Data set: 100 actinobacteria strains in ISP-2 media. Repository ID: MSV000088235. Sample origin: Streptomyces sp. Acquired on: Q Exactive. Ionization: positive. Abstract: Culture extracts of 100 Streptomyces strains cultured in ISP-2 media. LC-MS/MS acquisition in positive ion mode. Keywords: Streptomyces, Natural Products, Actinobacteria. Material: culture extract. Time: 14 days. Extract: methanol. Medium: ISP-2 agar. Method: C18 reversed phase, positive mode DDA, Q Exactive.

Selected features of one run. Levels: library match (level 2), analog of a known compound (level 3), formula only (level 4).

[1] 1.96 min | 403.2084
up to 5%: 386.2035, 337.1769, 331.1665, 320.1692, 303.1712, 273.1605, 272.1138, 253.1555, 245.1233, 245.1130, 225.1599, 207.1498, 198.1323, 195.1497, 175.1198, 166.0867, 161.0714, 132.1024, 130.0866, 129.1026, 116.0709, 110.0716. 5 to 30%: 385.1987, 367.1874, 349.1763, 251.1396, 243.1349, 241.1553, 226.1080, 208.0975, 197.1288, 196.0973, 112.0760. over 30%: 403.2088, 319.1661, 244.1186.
C18H31N2O8+; most likely C18H30N2O8 as [M+H]+. No structure assigned. Class: Carboxylic acids and derivatives. Estimated probability 0.90.
Fragment ions: 403.2088 = C18H31N2O8+ (precursor) | 385.1987 = C18H29N2O7+ loss of H2O | 367.1874 = C18H27N2O6+ loss of 2 H2O | 349.1763 = C18H25N2O5+ loss of 3 H2O | 337.1769 = C17H25N2O5+ loss of CH6O3 | 331.1665 = C18H23N2O4+ loss of H8O4 | 319.1661 = C17H23N2O4+ loss of CH8O4 | 303.1712 = C17H23N2O3+ | 273.1605 = C16H21N2O2+ | 251.1396 = C13H19N2O3+ | 244.1186 = C11H18NO5+ | 243.1349 = C11H19N2O4+ | 241.1553 = C12H21N2O3+ | 226.1080 = C11H16NO4+ | 225.1599 = C12H21N2O2+ | 208.0975 = C11H14NO3+ | 197.1288 = C10H17N2O2+ | 196.0973 = C10H14NO3+ | 195.1497 = C11H19N2O+ | 161.0714 = C9H9N2O+ | 132.1024 = C6H14NO2+ | 116.0709 = C5H10NO2+ | 112.0760 = C6H10NO+

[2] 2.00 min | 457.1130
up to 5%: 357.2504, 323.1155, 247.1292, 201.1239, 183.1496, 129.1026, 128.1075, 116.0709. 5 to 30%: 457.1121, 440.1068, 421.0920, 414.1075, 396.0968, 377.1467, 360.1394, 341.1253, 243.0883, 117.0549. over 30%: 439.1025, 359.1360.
C17H21N4O9P, [M+H]+: flavin mononucleotide or an isomer (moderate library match). Cc1cc2nc3c(O)nc(=O)nc-3n(CC(O)C(O)C(O)COP(=O)(O)O)c2cc1C. Belongs to Flavin nucleotides.
Fragment ions: 457.1121 = C17H22N4O9P+ (precursor) | 439.1025 = C17H20N4O8P+ loss of H2O | 421.0920 = C17H18N4O7P+ loss of 2 H2O | 396.0968 = C16H19N3O7P+ loss of CH3NO2 | 359.1360 = C17H19N4O5+ loss of H3PO4 | 341.1253 = C15H22N2O5P+ | 323.1155 = C15H20N2O4P+

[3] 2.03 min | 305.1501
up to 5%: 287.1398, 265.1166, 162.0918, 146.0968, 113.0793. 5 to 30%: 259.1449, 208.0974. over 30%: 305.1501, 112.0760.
C16H21N2O4+; most likely C16H20N2O4 as [M+H]+. No structure assigned. Class: Carboxylic acids and derivatives. Estimated probability 0.97.
Fragment ions: 305.1501 = C16H21N2O4+ (precursor) | 287.1398 = C16H19N2O3+ loss of H2O | 259.1449 = C15H19N2O2+ loss of CH2O2 | 208.0974 = C11H14NO3+ loss of C5H7NO | 112.0760 = C6H10NO+
Candidates for C16H20N2O4 [M+H]+, with the chance of each: 0.23 CC(=O)N1CCCC1C(=O)NC(Cc1ccccc1)C(=O)O | 0.04 CC(=O)NC(Cc1ccccc1)C(=O)N1CCCC1C(=O)O | 0.73 something else

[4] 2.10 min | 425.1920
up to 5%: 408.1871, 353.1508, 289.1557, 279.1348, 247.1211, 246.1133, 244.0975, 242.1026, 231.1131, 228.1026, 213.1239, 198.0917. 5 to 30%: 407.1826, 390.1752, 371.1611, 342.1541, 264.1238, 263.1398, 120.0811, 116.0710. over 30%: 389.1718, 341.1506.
C20H29N2O8+; most likely C20H28N2O8 as [M+H]+. No structure assigned. Class: Carboxylic acids and derivatives. Estimated probability 0.98.
Fragment ions: 407.1826 = C20H27N2O7+ loss of H2O | 389.1718 = C20H25N2O6+ loss of 2 H2O | 371.1611 = C20H23N2O5+ loss of 3 H2O | 341.1506 = C19H21N2O4+ loss of CH8O4 | 264.1238 = C14H18NO4+ | 263.1398 = C14H19N2O3+ | 246.1133 = C14H16NO3+ | 120.0811 = C8H10N+ | 116.0710 = C5H10NO2+
Candidates for C20H28N2O8 [M+H]+, with the chance of each: 0.16 O=C(CNC(Cc1ccccc1)C(=O)N1CCCC1C(=O)O)C(O)C(O)C(O)CO (in silico) | 0.03 O=C(O)C1CCCN1C(=O)C(Cc1ccccc1)NCC1(O)OC(CO)C(O)C1O (in silico) | 0.81 something else

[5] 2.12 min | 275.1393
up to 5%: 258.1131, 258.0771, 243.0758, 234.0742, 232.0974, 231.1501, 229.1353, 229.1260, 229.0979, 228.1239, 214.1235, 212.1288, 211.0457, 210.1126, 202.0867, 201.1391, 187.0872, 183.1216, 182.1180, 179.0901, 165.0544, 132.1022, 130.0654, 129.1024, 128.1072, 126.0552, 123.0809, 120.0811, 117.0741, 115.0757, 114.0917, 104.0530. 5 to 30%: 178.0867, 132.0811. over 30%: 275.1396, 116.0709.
C15H19N2O3+; most likely C15H18N2O3 as [M+H]+. No structure assigned. Estimated probability 0.88.
Fragment ions: 275.1396 = C15H19N2O3+ (precursor) | 229.0979 = C13H13N2O2+ loss of C2H6O | 210.1126 = C11H16NO3+ loss of C4H3N | 201.1391 = C13H17N2+ loss of C2H2O3 | 182.1180 = C10H16NO2+ loss of C5H3NO | 178.0867 = C10H12NO2+ loss of C5H7NO | 132.1022 = C6H14NO2+ | 132.0811 = C9H10N+ | 130.0654 = C9H8N+ | 126.0552 = C6H8NO2+ | 120.0811 = C8H10N+ | 116.0709 = C5H10NO2+ | 114.0917 = C6H12NO+
Candidates for C15H18N2O3 [M+H]+, with the chance of each: 0.31 O=C(O)C1CCCN1C(=O)C1Cc2ccccc2CN1 | 0.69 something else

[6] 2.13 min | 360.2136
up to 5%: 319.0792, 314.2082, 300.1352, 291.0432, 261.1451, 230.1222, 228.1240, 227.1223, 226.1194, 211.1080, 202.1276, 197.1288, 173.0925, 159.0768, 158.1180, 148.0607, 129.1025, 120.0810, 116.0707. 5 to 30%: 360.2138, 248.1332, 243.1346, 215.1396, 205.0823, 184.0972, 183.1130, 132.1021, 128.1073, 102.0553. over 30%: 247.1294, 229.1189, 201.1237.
C16H30N3O6+; most likely C16H29N3O6 as [M+H]+. No structure assigned. Estimated probability 0.97.
Fragment ions: 360.2138 = C16H30N3O6+ (precursor) | 314.2082 = C15H28N3O4+ loss of CH2O2 | 247.1294 = C10H19N2O5+ | 243.1346 = C11H19N2O4+ | 229.1189 = C10H17N2O4+ | 215.1396 = C10H19N2O3+ | 205.0823 = C7H13N2O5+ | 201.1237 = C9H17N2O3+ | 184.0972 = C9H14NO3+ | 183.1130 = C9H15N2O2+ | 159.0768 = C6H11N2O3+ | 132.1021 = C6H14NO2+ | 128.1073 = C7H14NO+ | 102.0553 = C4H8NO2+

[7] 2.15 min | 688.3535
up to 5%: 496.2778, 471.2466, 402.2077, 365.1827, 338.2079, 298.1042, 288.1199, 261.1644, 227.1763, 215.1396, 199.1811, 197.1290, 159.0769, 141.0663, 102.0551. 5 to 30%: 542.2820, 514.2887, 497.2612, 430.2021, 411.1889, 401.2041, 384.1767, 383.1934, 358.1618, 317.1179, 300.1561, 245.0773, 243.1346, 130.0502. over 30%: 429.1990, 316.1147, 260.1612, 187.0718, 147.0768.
Unknown.

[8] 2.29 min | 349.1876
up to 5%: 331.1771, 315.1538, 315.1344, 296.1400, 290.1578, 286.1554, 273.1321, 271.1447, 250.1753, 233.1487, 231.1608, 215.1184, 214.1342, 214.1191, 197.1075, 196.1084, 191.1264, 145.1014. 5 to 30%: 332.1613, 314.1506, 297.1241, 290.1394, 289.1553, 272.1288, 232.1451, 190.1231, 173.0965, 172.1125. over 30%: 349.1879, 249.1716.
C17H25N4O4+; most likely C17H24N4O4 as [M+H]+. No structure assigned. Estimated probability 0.98.
Fragment ions: 349.1879 = C17H25N4O4+ (precursor) | 332.1613 = C17H22N3O4+ loss of NH3 | 331.1771 = C17H23N4O3+ loss of H2O | 314.1506 = C17H20N3O3+ loss of H2O + NH3 | 296.1400 = C17H18N3O2+ loss of 2 H2O + NH3 | 290.1394 = C16H20NO4+ loss of CH5N3 | 289.1553 = C16H21N2O3+ loss of CH4N2O | 272.1288 = C16H18NO3+ loss of CH7N3O | 249.1716 = C13H21N4O+ | 232.1451 = C13H18N3O+ | 215.1184 = C13H15N2O+ | 214.1191 = C9H16N3O3+ | 197.1075 = C13H13N2+ | 196.1084 = C9H14N3O2+ | 190.1231 = C12H16NO+ | 173.0965 = C12H13O+ | 172.1125 = C12H14N+

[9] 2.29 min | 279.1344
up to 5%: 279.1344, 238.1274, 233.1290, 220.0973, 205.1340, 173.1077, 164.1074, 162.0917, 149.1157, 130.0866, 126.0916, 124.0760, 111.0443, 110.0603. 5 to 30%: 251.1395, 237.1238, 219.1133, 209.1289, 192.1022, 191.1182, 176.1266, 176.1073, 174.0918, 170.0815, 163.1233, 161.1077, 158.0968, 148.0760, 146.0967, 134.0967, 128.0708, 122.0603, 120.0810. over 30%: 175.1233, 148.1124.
Tentative composition C14H19N2O4+. Estimated probability 0.52.
Fragment ions: 279.1344 = C14H19N2O4+ (precursor) | 251.1395 = C13H19N2O3+ loss of CO | 237.1238 = C12H17N2O3+ loss of C2H2O | 233.1290 = C13H17N2O2+ loss of CH2O2 | 219.1133 = C12H15N2O2+ loss of C2H4O2 | 209.1289 = C11H17N2O2+ loss of C3H2O2 | 192.1022 = C11H14NO2+ loss of C3H5NO2 | 191.1182 = C11H15N2O+ loss of C3H4O3 | 176.1073 = C11H14NO+ | 175.1233 = C11H15N2+ | 174.0918 = C11H12NO+ | 170.0815 = C8H12NO3+ | 163.1233 = C10H15N2+ | 162.0917 = C10H12NO+ | 161.1077 = C10H13N2+ | 158.0968 = C11H12N+ | 148.1124 = C10H14N+ | 148.0760 = C9H10NO+ | 146.0967 = C10H12N+ | 134.0967 = C9H12N+ | 128.0708 = C6H10NO2+ | 124.0760 = C7H10NO+ | 122.0603 = C7H8NO+ | 120.0810 = C8H10N+

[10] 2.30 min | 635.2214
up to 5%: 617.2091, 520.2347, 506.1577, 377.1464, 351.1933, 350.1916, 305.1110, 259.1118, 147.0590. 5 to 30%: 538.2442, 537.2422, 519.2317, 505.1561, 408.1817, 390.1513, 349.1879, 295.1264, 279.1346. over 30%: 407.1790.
No confident match or formula.

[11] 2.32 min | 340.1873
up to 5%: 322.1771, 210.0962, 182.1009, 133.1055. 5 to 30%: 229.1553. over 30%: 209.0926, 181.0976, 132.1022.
C16H26N3O5+; most likely C16H25N3O5 as [M+H]+. No structure assigned. Estimated probability 0.93.
Fragment ions: 229.1553 = C11H21N2O3+ | 209.0926 = C10H13N2O3+ | 181.0976 = C9H13N2O2+ | 132.1022 = C6H14NO2+
Candidates for C16H25N3O5 [M+H]+, with the chance of each: 0.07 CCC(C)C(NC(=O)C1CCCN1C(=O)C1CCC(=O)N1)C(=O)O (in silico) | 0.04 CC(C)CC(NC(=O)C1CCCN1C(=O)C1CCC(=O)N1)C(=O)O (in silico) | 0.89 something else

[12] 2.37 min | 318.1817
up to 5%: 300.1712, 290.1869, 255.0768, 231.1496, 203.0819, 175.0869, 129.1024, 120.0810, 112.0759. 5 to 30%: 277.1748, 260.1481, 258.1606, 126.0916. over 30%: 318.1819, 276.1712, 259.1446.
C17H24N3O3+; most likely C17H23N3O3 as [M+H]+. No structure assigned. Class: Carboxylic acids and derivatives. Estimated probability 0.98.
Fragment ions: 318.1819 = C17H24N3O3+ (precursor) | 276.1712 = C15H22N3O2+ loss of C2H2O | 259.1446 = C15H19N2O2+ loss of C2H5NO | 258.1606 = C15H20N3O+ loss of C2H4O2 | 231.1496 = C14H19N2O+ loss of C3H5NO2 | 126.0916 = C7H12NO+
Candidates for C17H23N3O3 [M+H]+, with the chance of each: 0.17 CC(=O)NCCCCC1NC(=O)C(Cc2ccccc2)NC1=O (in silico) | 0.83 something else

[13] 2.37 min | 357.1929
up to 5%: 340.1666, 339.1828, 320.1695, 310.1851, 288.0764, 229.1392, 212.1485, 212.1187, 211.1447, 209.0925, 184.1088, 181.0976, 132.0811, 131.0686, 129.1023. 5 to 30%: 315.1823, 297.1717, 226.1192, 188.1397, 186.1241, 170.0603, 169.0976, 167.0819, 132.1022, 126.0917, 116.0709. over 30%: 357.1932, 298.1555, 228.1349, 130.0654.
C19H25N4O3+; most likely C19H24N4O3 as [M+H]+. No structure assigned. Estimated probability 0.92.
Fragment ions: 357.1932 = C19H25N4O3+ (precursor) | 315.1823 = C17H23N4O2+ loss of C2H2O | 298.1555 = C17H20N3O2+ loss of C2H5NO | 297.1717 = C17H21N4O+ loss of C2H4O2 | 228.1349 = C10H18N3O3+ | 226.1192 = C10H16N3O3+ | 209.0925 = C10H13N2O3+ | 188.1397 = C8H18N3O2+ | 186.1241 = C8H16N3O2+ | 170.0603 = C11H8NO+ | 169.0976 = C8H13N2O2+ | 167.0819 = C8H11N2O2+ | 132.1022 = C6H14NO2+ | 130.0654 = C9H8N+ | 126.0917 = C7H12NO+ | 116.0709 = C5H10NO2+
Candidates for C19H24N4O3 [M+H]+, with the chance of each: 0.16 CC(=O)NCCCCC1NC(=O)C(Cc2c[nH]c3ccccc23)NC1=O (in silico) | 0.84 something else

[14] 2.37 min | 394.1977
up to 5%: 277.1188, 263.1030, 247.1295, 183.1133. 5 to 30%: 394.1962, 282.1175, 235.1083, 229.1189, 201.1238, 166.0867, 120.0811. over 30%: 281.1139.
C19H28N3O6+; most likely C19H27N3O6 as [M+H]+. No structure assigned. Estimated probability 0.96.
Fragment ions: 394.1962 = C19H28N3O6+ (precursor) | 281.1139 = C13H17N2O5+ | 247.1295 = C10H19N2O5+ | 235.1083 = C12H15N2O3+ | 229.1189 = C10H17N2O4+ | 201.1238 = C9H17N2O3+ | 166.0867 = C9H12NO2+ | 120.0811 = C8H10N+

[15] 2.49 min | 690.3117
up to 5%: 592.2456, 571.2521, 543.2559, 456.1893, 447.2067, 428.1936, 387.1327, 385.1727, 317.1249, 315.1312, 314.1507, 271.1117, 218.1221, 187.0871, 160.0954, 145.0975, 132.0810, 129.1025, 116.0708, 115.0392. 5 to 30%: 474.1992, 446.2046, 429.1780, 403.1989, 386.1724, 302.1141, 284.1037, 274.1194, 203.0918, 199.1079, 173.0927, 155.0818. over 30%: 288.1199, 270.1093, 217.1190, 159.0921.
Not annotated.

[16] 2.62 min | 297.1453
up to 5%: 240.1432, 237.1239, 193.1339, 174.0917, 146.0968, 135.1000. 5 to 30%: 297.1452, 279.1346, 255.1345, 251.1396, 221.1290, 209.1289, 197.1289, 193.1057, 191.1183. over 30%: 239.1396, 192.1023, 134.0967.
C14H21N2O5+; most likely C14H20N2O5 as [M+H]+. No structure assigned. Class: Carboxylic acids and derivatives. Estimated probability 0.99.
Fragment ions: 297.1452 = C14H21N2O5+ (precursor) | 279.1346 = C14H19N2O4+ loss of H2O | 255.1345 = C12H19N2O4+ loss of C2H2O | 251.1396 = C13H19N2O3+ loss of CH2O2 | 239.1396 = C12H19N2O3+ loss of C2H2O2 | 221.1290 = C12H17N2O2+ loss of C2H4O3 | 209.1289 = C11H17N2O2+ loss of C3H4O3 | 197.1289 = C10H17N2O2+ | 192.1023 = C11H14NO2+ | 191.1183 = C11H15N2O+ | 134.0967 = C9H12N+
Candidates for C14H20N2O5 [M+H]+, with the chance of each: 0.11 CC(=O)NC(CCCCn1cccc1C(=O)CO)C(=O)O (in silico) | 0.03 CC(=O)NC(CCCCn1c(C=O)ccc1CO)C(=O)O (in silico) | 0.86 something else

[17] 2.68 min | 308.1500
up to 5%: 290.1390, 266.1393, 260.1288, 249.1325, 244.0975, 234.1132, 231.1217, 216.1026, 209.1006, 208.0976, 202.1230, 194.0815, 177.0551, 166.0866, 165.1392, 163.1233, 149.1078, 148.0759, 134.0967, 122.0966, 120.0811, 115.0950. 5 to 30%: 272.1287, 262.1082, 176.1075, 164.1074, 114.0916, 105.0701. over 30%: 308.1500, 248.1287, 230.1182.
Composition C16H22NO5+; not identified further. Estimated probability 0.99.
Fragment ions: 308.1500 = C16H22NO5+ (precursor) | 290.1390 = C16H20NO4+ loss of H2O | 272.1287 = C16H18NO3+ loss of 2 H2O | 266.1393 = C14H20NO4+ loss of C2H2O | 262.1082 = C14H16NO4+ loss of C2H6O | 248.1287 = C14H18NO3+ loss of C2H4O2 | 230.1182 = C14H16NO2+ loss of C2H6O3 | 216.1026 = C13H14NO2+ loss of C3H8O3 | 208.0976 = C11H14NO3+ | 202.1230 = C13H16NO+ | 176.1075 = C11H14NO+ | 166.0866 = C9H12NO2+ | 164.1074 = C10H14NO+ | 134.0967 = C9H12N+ | 120.0811 = C8H10N+ | 114.0916 = C6H12NO+ | 105.0701 = C8H9+

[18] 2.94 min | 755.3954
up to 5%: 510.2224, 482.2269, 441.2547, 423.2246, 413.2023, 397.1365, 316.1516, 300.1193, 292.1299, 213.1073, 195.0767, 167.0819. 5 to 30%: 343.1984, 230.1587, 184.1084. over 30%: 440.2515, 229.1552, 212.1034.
C33H55N8O12+; most likely C33H54N8O12 as [M+H]+. No structure assigned. Estimated probability 0.94.
Fragment ions: 229.1552 = C11H21N2O3+ | 212.1034 = C9H14N3O3+ | 195.0767 = C9H11N2O3+ | 184.1084 = C8H14N3O2+
